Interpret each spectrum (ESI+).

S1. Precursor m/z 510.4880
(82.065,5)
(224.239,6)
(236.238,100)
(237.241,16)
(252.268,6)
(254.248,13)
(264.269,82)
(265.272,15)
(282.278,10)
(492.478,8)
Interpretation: [M+H]+ of Cer 32:1;O2, C32H63NO3 (rule-based lipid annotation). Elutes at 386 s.
Annotated peaks: 492.478 = C32H62NO2+ (H2O lost); 282.278 = C18H36NO+; 264.269 = C18H34N+; 254.248 = C16H32NO+; 252.268 = C17H34N+; 236.238 = C16H30N+; 224.239 = C15H30N+; 82.065 = C5H8N+

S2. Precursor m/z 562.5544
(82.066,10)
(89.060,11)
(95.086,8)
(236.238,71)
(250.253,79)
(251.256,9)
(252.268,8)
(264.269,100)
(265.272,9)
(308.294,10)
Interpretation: ceramide; Cer 37:1;O2; C37H73NO3; [M+H-H2O]+. Only the total of carbons and double bonds is known. Elutes at 380 s.
Annotated peaks: 308.294 = C20H38NO+; 264.269 = C18H34N+; 252.268 = C17H34N+; 250.253 = C17H32N+; 236.238 = C16H30N+; 95.086 = C7H11+; 82.066 = C5H8N+

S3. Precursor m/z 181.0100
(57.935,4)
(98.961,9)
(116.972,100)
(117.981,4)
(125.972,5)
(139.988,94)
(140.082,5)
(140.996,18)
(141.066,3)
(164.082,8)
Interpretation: Unknown. Elutes at 381 s.

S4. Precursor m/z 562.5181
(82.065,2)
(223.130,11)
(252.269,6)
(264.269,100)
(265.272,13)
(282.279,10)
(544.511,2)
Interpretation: Lipid: Cer 18:1;O2/18:2 (C36H67NO3, [M+H]+). Elutes at 392 s.
Annotated peaks: 282.279 = C18H36NO+; 264.269 = C18H34N+; 252.269 = C17H34N+

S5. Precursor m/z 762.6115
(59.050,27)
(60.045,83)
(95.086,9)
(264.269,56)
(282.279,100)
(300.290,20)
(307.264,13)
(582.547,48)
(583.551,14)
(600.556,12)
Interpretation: Lipid HexCer 36:0;O4 (C42H83NO10, [M+H]+); chains and positions are not fixed. (p = 0.96). Elutes at 379 s.
Annotated peaks: 600.556 = C36H74NO5+; 582.547 = C36H72NO4+; 307.264 = C20H35O2+; 300.290 = C18H38NO2+; 282.279 = C18H36NO+; 264.269 = C18H34N+; 95.086 = C7H11+; 60.045 = C2H6NO+; 59.050 = C3H7O+

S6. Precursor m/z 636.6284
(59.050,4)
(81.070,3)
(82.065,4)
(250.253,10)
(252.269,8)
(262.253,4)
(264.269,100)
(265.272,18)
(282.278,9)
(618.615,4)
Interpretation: Head-group and chain ions give ceramide: Cer 18:1;O2/23:0, C41H81NO3, [M+H]+. Elutes at 378 s.
Annotated peaks: 282.278 = C18H36NO+; 264.269 = C18H34N+; 252.269 = C17H34N+; 250.253 = C17H32N+; 82.065 = C5H8N+

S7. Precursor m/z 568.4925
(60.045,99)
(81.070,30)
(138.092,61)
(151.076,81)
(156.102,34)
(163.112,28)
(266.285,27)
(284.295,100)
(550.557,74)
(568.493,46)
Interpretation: Level 4: C34H65NO5 | [M+H]+. Elutes at 381 s.
Annotated peaks: 568.493 = precursor; 284.295 = C18H38NO+; 266.285 = C18H36N+; 163.112 = C11H15O+; 156.102 = C8H14NO2+; 151.076 = C9H11O2+; 138.092 = C8H12NO+; 81.070 = C6H9+; 60.045 = C2H6NO+

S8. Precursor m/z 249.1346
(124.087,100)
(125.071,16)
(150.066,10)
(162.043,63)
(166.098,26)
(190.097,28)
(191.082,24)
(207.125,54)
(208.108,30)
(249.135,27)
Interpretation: Ion formula C12H17N4O2+; adduct and structure open. This ion alone may not settle the call. (p = 0.91). Elutes at 380 s.
Annotated peaks: 249.135 = precursor; 208.108 = C10H14N3O2+ (C2H3N lost); 207.125 = C10H15N4O+ (C2H2O lost); 191.082 = C10H11N2O2+ (C2H6N2 lost); 190.097 = C10H12N3O+ (C2H5NO lost); 166.098 = C8H12N3O+ (C4H5NO lost); 162.043 = C8H6N2O2+•; 150.066 = C7H8N3O+ (C5H9NO lost); 125.071 = C6H9N2O+; 124.087 = C6H10N3+

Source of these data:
Source: Homo sapiens
MS platform: Q Exactive
Method: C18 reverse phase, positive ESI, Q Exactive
Material: feces
Time: day 4
Extract: ethanol-water (9:1)
Tags: SEED, untargeted metabolomics, fecal
Repository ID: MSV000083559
